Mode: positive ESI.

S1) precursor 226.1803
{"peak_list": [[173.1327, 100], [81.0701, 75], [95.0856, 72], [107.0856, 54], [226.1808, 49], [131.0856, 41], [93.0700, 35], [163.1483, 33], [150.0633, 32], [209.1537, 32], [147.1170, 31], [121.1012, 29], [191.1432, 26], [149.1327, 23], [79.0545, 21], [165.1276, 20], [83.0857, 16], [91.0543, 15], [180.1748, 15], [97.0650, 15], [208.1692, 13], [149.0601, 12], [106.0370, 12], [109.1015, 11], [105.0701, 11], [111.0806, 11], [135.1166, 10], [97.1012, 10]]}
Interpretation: The ion is C13H24NO2+. RT = 468 s.
Peak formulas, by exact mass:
  m/z 226.1808 precursor
  m/z 209.1537 C13H21O2+ loss of NH3
  m/z 208.1692 C13H22NO+ loss of H2O
  m/z 191.1432 C13H19O+ loss of H2O + NH3
  m/z 180.1748 C12H22N+ loss of CH2O2
  m/z 173.1327 C13H17+ loss of 2 H2O + NH3
  m/z 165.1276 C11H17O+ loss of C2H7NO
  m/z 163.1483 C12H19+ loss of CH5NO2
  m/z 149.1327 C11H17+ loss of C2H7NO2
  m/z 147.1170 C11H15+ loss of C2H9NO2
  m/z 135.1166 C10H15+ loss of C3H9NO2
  m/z 131.0856 C10H11+ loss of C3H13NO2
  m/z 121.1012 C9H13+ loss of C4H11NO2
  m/z 111.0806 C7H11O+ loss of C6H13NO
  m/z 109.1015 C8H13+ loss of C5H11NO2
  m/z 107.0856 C8H11+ loss of C5H13NO2
  m/z 105.0701 C8H9+ loss of C5H15NO2
  m/z 97.1012 C7H13+ loss of C6H11NO2
  m/z 97.0650 C6H9O+ loss of C7H15NO
  m/z 95.0856 C7H11+ loss of C6H13NO2
  m/z 93.0700 C7H9+ loss of C6H15NO2
  m/z 91.0543 C7H7+ loss of C6H17NO2
  m/z 83.0857 C6H11+ loss of C7H13NO2
  m/z 81.0701 C6H9+ loss of C7H15NO2
  m/z 79.0545 C6H7+ loss of C7H17NO2

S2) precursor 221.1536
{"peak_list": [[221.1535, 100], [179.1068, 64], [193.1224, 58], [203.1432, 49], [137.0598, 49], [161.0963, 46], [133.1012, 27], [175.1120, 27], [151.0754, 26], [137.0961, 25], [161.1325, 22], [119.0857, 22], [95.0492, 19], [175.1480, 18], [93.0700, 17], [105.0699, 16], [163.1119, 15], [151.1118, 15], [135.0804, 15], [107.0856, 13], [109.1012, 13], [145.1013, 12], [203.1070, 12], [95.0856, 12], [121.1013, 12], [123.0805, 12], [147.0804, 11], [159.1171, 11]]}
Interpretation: The ion is C14H21O2+. RT = 481 s.
Peak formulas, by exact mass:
  m/z 221.1535 precursor
  m/z 203.1432 C14H19O+ loss of H2O
  m/z 193.1224 C12H17O2+ loss of C2H4
  m/z 179.1068 C11H15O2+ loss of C3H6
  m/z 175.1480 C13H19+ loss of CH2O2
  m/z 175.1120 C12H15O+ loss of C2H6O
  m/z 163.1119 C11H15O+ loss of C3H6O
  m/z 161.1325 C12H17+ loss of C2H4O2
  m/z 161.0963 C11H13O+ loss of C3H8O
  m/z 159.1171 C12H15+ loss of C2H6O2
  m/z 151.1118 C10H15O+ loss of C4H6O
  m/z 151.0754 C9H11O2+ loss of C5H10
  m/z 147.0804 C10H11O+ loss of C4H10O
  m/z 145.1013 C11H13+ loss of C3H8O2
  m/z 137.0961 C9H13O+ loss of C5H8O
  m/z 137.0598 C8H9O2+ loss of C6H12
  m/z 135.0804 C9H11O+ loss of C5H10O
  m/z 133.1012 C10H13+ loss of C4H8O2
  m/z 123.0805 C8H11O+ loss of C6H10O
  m/z 121.1013 C9H13+ loss of C5H8O2
  m/z 119.0857 C9H11+ loss of C5H10O2
  m/z 109.1012 C8H13+ loss of C6H8O2
  m/z 107.0856 C8H11+ loss of C6H10O2
  m/z 105.0699 C8H9+ loss of C6H12O2
  m/z 95.0856 C7H11+ loss of C7H10O2
  m/z 95.0492 C6H7O+ loss of C8H14O
  m/z 93.0700 C7H9+ loss of C7H12O2

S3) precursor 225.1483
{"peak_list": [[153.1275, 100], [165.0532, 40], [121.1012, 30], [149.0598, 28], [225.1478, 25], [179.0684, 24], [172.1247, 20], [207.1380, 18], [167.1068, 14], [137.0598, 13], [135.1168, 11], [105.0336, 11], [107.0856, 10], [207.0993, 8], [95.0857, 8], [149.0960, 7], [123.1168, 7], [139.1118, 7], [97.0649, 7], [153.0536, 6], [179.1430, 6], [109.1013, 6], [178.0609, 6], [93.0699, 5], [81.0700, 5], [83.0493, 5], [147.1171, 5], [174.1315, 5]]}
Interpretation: The ion is C13H21O3+. RT = 478 s.
Peak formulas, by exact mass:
  m/z 225.1478 precursor
  m/z 207.1380 C13H19O2+ loss of H2O
  m/z 179.1430 C12H19O+ loss of CH2O2
  m/z 172.1247 C13H16+•
  m/z 167.1068 C10H15O2+ loss of C3H6O
  m/z 153.1275 C10H17O+ loss of C3H4O2
  m/z 149.0960 C10H13O+ loss of C3H8O2
  m/z 147.1171 C11H15+ loss of C2H6O3
  m/z 139.1118 C9H15O+ loss of C4H6O2
  m/z 137.0598 C8H9O2+ loss of C5H12O
  m/z 135.1168 C10H15+ loss of C3H6O3
  m/z 123.1168 C9H15+ loss of C4H6O3
  m/z 121.1012 C9H13+ loss of C4H8O3
  m/z 109.1013 C8H13+ loss of C5H8O3
  m/z 107.0856 C8H11+ loss of C5H10O3
  m/z 105.0336 C7H5O+ loss of C6H16O2
  m/z 97.0649 C6H9O+ loss of C7H12O2
  m/z 95.0857 C7H11+ loss of C6H10O3
  m/z 93.0699 C7H9+ loss of C6H12O3
  m/z 83.0493 C5H7O+ loss of C8H14O2
  m/z 81.0700 C6H9+ loss of C7H12O3

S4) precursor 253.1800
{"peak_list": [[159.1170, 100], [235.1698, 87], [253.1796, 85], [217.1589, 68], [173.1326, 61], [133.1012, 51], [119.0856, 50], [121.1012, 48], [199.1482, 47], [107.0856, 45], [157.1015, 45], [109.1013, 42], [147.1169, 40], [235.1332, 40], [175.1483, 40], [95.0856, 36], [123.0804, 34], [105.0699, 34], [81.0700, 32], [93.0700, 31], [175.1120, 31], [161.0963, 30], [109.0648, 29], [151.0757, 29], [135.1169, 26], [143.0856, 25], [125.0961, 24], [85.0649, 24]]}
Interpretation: Ion C15H25O3+, likely [M+H]+ of C15H24O3; structure open. RT = 471 s.
Peak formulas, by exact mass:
  m/z 253.1796 precursor
  m/z 235.1698 C15H23O2+ loss of H2O
  m/z 217.1589 C15H21O+ loss of 2 H2O
  m/z 199.1482 C15H19+ loss of 3 H2O
  m/z 175.1483 C13H19+ loss of C2H6O3
  m/z 175.1120 C12H15O+ loss of C3H10O2
  m/z 173.1326 C13H17+ loss of C2H8O3
  m/z 159.1170 C12H15+ loss of C3H10O3
  m/z 157.1015 C12H13+ loss of C3H12O3
  m/z 151.0757 C9H11O2+ loss of C6H14O
  m/z 147.1169 C11H15+ loss of C4H10O3
  m/z 135.1169 C10H15+ loss of C5H10O3
  m/z 133.1012 C10H13+ loss of C5H12O3
  m/z 125.0961 C8H13O+ loss of C7H12O2
  m/z 123.0804 C8H11O+ loss of C7H14O2
  m/z 121.1012 C9H13+ loss of C6H12O3
  m/z 119.0856 C9H11+ loss of C6H14O3
  m/z 109.1013 C8H13+ loss of C7H12O3
  m/z 109.0648 C7H9O+ loss of C8H16O2
  m/z 107.0856 C8H11+ loss of C7H14O3
  m/z 105.0699 C8H9+ loss of C7H16O3
  m/z 95.0856 C7H11+ loss of C8H14O3
  m/z 93.0700 C7H9+ loss of C8H16O3
  m/z 85.0649 C5H9O+ loss of C10H16O2
  m/z 81.0700 C6H9+ loss of C9H16O3

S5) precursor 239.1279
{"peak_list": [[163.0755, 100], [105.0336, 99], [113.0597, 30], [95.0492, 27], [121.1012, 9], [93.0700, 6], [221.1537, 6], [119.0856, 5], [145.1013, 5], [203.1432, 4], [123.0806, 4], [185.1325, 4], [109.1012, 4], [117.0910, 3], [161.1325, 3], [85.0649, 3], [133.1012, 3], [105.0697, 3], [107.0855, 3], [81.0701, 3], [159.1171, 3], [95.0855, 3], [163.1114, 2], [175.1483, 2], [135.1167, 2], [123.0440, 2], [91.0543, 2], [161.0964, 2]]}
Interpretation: Ion C13H19O4+, likely [M+H]+ of C13H18O4; structure open. Class: Benzene and substituted derivatives. RT = 469 s.
Peak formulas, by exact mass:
  m/z 163.0755 C10H11O2+ loss of C3H8O2
  m/z 145.1013 C11H13+ loss of C2H6O4
  m/z 121.1012 C9H13+ loss of C4H6O4
  m/z 119.0856 C9H11+ loss of C4H8O4
  m/z 113.0597 C6H9O2+ loss of C7H10O2
  m/z 105.0336 C7H5O+ loss of C6H14O3
  m/z 95.0492 C6H7O+ loss of C7H12O3
  m/z 93.0700 C7H9+ loss of C6H10O4

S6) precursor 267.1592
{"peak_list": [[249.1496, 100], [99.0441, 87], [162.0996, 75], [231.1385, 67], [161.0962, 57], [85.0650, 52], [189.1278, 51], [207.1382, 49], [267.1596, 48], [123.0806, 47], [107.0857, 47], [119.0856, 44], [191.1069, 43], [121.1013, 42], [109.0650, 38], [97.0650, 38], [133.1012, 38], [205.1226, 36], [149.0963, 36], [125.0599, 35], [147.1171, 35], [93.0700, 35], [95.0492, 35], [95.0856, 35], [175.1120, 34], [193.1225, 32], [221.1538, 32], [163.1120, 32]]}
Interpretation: The ion is C15H23O4+. RT = 469 s.
Peak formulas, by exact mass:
  m/z 267.1596 precursor
  m/z 249.1496 C15H21O3+ loss of H2O
  m/z 231.1385 C15H19O2+ loss of 2 H2O
  m/z 221.1538 C14H21O2+ loss of CH2O2
  m/z 207.1382 C13H19O2+ loss of C2H4O2
  m/z 205.1226 C13H17O2+ loss of C2H6O2
  m/z 193.1225 C12H17O2+ loss of C3H6O2
  m/z 191.1069 C12H15O2+ loss of C3H8O2
  m/z 189.1278 C13H17O+ loss of C2H6O3
  m/z 175.1120 C12H15O+ loss of C3H8O3
  m/z 163.1120 C11H15O+ loss of C4H8O3
  m/z 161.0962 C11H13O+ loss of C4H10O3
  m/z 149.0963 C10H13O+ loss of C5H10O3
  m/z 147.1171 C11H15+ loss of C4H8O4
  m/z 133.1012 C10H13+ loss of C5H10O4
  m/z 125.0599 C7H9O2+ loss of C8H14O2
  m/z 123.0806 C8H11O+ loss of C7H12O3
  m/z 121.1013 C9H13+ loss of C6H10O4
  m/z 119.0856 C9H11+ loss of C6H12O4
  m/z 109.0650 C7H9O+ loss of C8H14O3
  m/z 107.0857 C8H11+ loss of C7H12O4
  m/z 99.0441 C5H7O2+ loss of C10H16O2
  m/z 97.0650 C6H9O+ loss of C9H14O3
  m/z 95.0856 C7H11+ loss of C8H12O4
  m/z 95.0492 C6H7O+ loss of C9H16O3
  m/z 93.0700 C7H9+ loss of C8H14O4
  m/z 85.0650 C5H9O+ loss of C10H14O3

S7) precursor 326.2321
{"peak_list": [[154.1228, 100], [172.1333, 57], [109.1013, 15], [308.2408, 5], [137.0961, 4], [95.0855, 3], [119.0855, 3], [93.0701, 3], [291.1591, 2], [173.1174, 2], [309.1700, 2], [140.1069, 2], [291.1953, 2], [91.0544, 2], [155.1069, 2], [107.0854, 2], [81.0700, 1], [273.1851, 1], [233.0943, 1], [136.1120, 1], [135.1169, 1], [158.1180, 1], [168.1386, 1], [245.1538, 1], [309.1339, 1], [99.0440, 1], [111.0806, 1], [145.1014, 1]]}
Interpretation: The ion is C18H32NO4+. RT = 475 s.
Peak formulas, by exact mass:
  m/z 172.1333 C9H18NO2+ loss of C9H14O2
  m/z 154.1228 C9H16NO+ loss of C9H16O3
  m/z 109.1013 C8H13+

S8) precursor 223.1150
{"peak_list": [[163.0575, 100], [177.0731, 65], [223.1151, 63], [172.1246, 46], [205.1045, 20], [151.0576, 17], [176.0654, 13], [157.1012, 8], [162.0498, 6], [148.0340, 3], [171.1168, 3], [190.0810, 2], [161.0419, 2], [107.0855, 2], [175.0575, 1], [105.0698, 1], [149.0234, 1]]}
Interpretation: The ion is C13H19OS+. Class: Thiophenols. RT = 479 s.
Peak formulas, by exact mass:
  m/z 223.1151 precursor
  m/z 205.1045 C13H17S+ loss of H2O
  m/z 177.0731 C11H13S+ loss of C2H6O
  m/z 176.0654 C11H12S+•
  m/z 172.1246 C13H16+•
  m/z 163.0575 C10H11S+ loss of C3H8O
  m/z 157.1012 C12H13+ loss of CH6OS
  m/z 151.0576 C9H11S+ loss of C4H8O

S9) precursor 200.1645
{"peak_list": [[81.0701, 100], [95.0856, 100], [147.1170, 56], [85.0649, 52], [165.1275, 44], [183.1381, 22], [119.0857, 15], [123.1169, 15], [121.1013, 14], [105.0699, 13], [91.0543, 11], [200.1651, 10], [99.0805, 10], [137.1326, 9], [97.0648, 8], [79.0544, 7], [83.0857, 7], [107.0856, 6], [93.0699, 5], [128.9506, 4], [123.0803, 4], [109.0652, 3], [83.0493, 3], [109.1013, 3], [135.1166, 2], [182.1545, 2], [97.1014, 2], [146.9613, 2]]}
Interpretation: The ion is C11H22NO2+. RT = 470 s.
Peak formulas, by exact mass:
  m/z 200.1651 precursor
  m/z 183.1381 C11H19O2+ loss of NH3
  m/z 165.1275 C11H17O+ loss of H2O + NH3
  m/z 147.1170 C11H15+ loss of 2 H2O + NH3
  m/z 137.1326 C10H17+ loss of CH5NO2
  m/z 123.1169 C9H15+ loss of C2H7NO2
  m/z 121.1013 C9H13+ loss of C2H9NO2
  m/z 119.0857 C9H11+ loss of C2H11NO2
  m/z 107.0856 C8H11+ loss of C3H11NO2
  m/z 105.0699 C8H9+ loss of C3H13NO2
  m/z 99.0805 C6H11O+ loss of C5H11NO
  m/z 97.0648 C6H9O+ loss of C5H13NO
  m/z 95.0856 C7H11+ loss of C4H11NO2
  m/z 93.0699 C7H9+ loss of C4H13NO2
  m/z 91.0543 C7H7+ loss of C4H15NO2
  m/z 85.0649 C5H9O+ loss of C6H13NO
  m/z 83.0857 C6H11+ loss of C5H11NO2
  m/z 81.0701 C6H9+ loss of C5H13NO2
  m/z 79.0544 C6H7+ loss of C5H15NO2

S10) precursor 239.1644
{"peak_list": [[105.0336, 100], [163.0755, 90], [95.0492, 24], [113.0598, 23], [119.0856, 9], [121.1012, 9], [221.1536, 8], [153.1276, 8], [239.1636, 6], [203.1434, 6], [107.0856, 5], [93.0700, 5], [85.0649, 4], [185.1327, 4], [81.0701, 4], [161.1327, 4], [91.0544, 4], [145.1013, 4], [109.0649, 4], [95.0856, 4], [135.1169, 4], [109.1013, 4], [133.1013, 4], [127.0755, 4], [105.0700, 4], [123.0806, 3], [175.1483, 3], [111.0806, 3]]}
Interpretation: The ion is C14H23O3+. RT = 471 s.
Peak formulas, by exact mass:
  m/z 239.1636 precursor
  m/z 221.1536 C14H21O2+ loss of H2O
  m/z 203.1434 C14H19O+ loss of 2 H2O
  m/z 185.1327 C14H17+ loss of 3 H2O
  m/z 161.1327 C12H17+ loss of C2H6O3
  m/z 153.1276 C10H17O+ loss of C4H6O2
  m/z 145.1013 C11H13+ loss of C3H10O3
  m/z 121.1012 C9H13+ loss of C5H10O3
  m/z 119.0856 C9H11+ loss of C5H12O3
  m/z 113.0598 C6H9O2+ loss of C8H14O
  m/z 107.0856 C8H11+ loss of C6H12O3
  m/z 105.0336 C7H5O+ loss of C7H18O2
  m/z 95.0492 C6H7O+ loss of C8H16O2
  m/z 93.0700 C7H9+ loss of C7H14O3
  m/z 91.0544 C7H7+ loss of C7H16O3
  m/z 85.0649 C5H9O+ loss of C9H14O2
  m/z 81.0701 C6H9+ loss of C8H14O3

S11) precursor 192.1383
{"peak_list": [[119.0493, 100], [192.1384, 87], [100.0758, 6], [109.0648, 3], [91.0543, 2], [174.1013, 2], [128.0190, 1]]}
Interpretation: The ion is C12H18NO+. RT = 468 s.
Peak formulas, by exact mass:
  m/z 192.1384 precursor
  m/z 119.0493 C8H7O+ loss of C4H11N
  m/z 100.0758 C5H10NO+ loss of C7H8

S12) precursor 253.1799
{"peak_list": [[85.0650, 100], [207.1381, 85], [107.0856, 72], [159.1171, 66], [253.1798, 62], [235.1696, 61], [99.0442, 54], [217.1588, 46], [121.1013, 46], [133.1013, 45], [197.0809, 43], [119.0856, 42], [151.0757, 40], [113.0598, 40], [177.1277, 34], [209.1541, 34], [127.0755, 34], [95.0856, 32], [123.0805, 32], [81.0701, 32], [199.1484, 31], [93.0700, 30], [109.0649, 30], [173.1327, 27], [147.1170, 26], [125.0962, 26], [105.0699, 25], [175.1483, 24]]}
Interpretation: The ion is C15H25O3+. RT = 482 s.
Peak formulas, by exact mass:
  m/z 253.1798 precursor
  m/z 235.1696 C15H23O2+ loss of H2O
  m/z 217.1588 C15H21O+ loss of 2 H2O
  m/z 209.1541 C13H21O2+ loss of C2H4O
  m/z 207.1381 C13H19O2+ loss of C2H6O
  m/z 199.1484 C15H19+ loss of 3 H2O
  m/z 177.1277 C12H17O+ loss of C3H8O2
  m/z 175.1483 C13H19+ loss of C2H6O3
  m/z 173.1327 C13H17+ loss of C2H8O3
  m/z 159.1171 C12H15+ loss of C3H10O3
  m/z 151.0757 C9H11O2+ loss of C6H14O
  m/z 147.1170 C11H15+ loss of C4H10O3
  m/z 133.1013 C10H13+ loss of C5H12O3
  m/z 127.0755 C7H11O2+ loss of C8H14O
  m/z 125.0962 C8H13O+ loss of C7H12O2
  m/z 123.0805 C8H11O+ loss of C7H14O2
  m/z 121.1013 C9H13+ loss of C6H12O3
  m/z 119.0856 C9H11+ loss of C6H14O3
  m/z 113.0598 C6H9O2+ loss of C9H16O
  m/z 109.0649 C7H9O+ loss of C8H16O2
  m/z 107.0856 C8H11+ loss of C7H14O3
  m/z 105.0699 C8H9+ loss of C7H16O3
  m/z 99.0442 C5H7O2+ loss of C10H18O
  m/z 95.0856 C7H11+ loss of C8H14O3
  m/z 93.0700 C7H9+ loss of C8H16O3
  m/z 85.0650 C5H9O+ loss of C10H16O2
  m/z 81.0701 C6H9+ loss of C9H16O3

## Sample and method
Source given for the study: environmental samples
Instrument: Q Exactive
Study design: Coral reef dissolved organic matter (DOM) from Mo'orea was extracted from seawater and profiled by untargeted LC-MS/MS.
Setting: coral reef, Mo'orea
Material: seawater DOM (PPL extract)
Method: Q Exactive LC-MS/MS, PPL extract
Project: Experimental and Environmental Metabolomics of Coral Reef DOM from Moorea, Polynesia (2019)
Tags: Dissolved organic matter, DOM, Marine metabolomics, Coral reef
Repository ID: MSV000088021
